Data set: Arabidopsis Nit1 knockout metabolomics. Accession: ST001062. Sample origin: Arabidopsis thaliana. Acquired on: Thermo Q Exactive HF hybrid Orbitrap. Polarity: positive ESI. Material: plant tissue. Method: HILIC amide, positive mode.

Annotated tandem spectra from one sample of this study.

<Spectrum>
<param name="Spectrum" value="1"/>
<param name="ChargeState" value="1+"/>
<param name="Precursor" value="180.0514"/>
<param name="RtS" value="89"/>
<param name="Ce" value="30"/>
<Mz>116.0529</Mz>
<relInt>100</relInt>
<assignment>"C5H10NS+"</assignment>
</Spectrum>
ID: Ion C6H14NOS2+, likely [M+H]+ of C6H13NOS2; structure open. Confidence 0.99.

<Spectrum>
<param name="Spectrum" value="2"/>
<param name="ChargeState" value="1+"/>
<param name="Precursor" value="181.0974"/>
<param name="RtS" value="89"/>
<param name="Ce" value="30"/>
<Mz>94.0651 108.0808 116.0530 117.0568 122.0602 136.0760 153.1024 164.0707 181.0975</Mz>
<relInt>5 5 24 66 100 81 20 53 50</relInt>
<assignment>"C6H8N+" "C7H10N+" "" "C8H7N+•" "C7H8NO+" "C8H10NO+" "C8H13N2O+" "C9H10NO2+" "C9H13N2O2+ (precursor)"</assignment>
</Spectrum>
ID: The ion is C9H13N2O2+. Confidence 0.99.

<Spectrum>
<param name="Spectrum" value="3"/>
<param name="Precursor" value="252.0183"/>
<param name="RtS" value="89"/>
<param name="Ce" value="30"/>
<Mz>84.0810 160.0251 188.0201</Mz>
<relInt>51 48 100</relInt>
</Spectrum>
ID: Unassigned.

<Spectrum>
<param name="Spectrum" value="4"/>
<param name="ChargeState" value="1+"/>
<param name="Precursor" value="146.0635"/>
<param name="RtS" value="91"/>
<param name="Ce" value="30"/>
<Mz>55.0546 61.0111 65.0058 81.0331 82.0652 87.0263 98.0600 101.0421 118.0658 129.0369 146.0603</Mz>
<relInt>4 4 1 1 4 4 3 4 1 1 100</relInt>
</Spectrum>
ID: Unknown.

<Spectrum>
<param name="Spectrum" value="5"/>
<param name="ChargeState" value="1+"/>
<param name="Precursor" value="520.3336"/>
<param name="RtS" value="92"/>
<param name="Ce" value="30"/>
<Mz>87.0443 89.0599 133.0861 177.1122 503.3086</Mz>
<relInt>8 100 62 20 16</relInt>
<assignment>"C4H7O2+" "C4H9O2+ from *CCOCCO" "C6H13O3+ from *CCOCCOCCO" "C8H17O4+ from *CCOCCOCCOCCO" ""</assignment>
</Spectrum>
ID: Level 2: undecaethylene glycol | C22H46O12 | [M+NH4]+ | OCCOCCOCCOCCOCCOCCOCCOCCOCCOCCOCCO. Belongs to Organic oxygen compounds > Organooxygen compounds.

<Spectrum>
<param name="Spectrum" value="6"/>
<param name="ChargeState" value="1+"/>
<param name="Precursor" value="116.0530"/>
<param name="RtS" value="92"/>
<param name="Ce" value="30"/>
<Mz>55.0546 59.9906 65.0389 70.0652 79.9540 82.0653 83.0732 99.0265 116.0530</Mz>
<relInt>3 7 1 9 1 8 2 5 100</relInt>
<assignment>"C4H7+" "CH2NS+" "C5H5+" "C4H8N+" "" "C5H8N+" "" "C5H7S+" "C5H10NS+ (precursor)"</assignment>
</Spectrum>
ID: The ion is C5H10NS+. Confidence 1.00.

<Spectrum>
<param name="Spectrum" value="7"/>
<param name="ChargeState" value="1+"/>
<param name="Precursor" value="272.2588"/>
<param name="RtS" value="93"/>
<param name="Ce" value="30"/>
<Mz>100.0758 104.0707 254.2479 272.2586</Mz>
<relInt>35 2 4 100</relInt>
<assignment>"C5H10NO+" "C4H10NO2+" "C16H32NO+" "C16H34NO2+ (precursor)"</assignment>
</Spectrum>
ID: Ion C16H34NO2+, likely [M+H]+ of C16H33NO2; structure open. Confidence 0.96.
Structure candidates for C16H33NO2 [M+H]+, most likely first: 4-dodecyl-4-oxidomorpholin-4-ium, CCCCCCCCCCCC[N+]1([O-])CCOCC1: 0.23 | something else: 0.77

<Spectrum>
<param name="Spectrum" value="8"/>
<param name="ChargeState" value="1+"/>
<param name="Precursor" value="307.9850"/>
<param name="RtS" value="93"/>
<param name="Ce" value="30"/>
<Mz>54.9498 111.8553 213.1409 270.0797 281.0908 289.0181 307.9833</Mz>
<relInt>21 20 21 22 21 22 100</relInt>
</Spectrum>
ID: Unassigned.
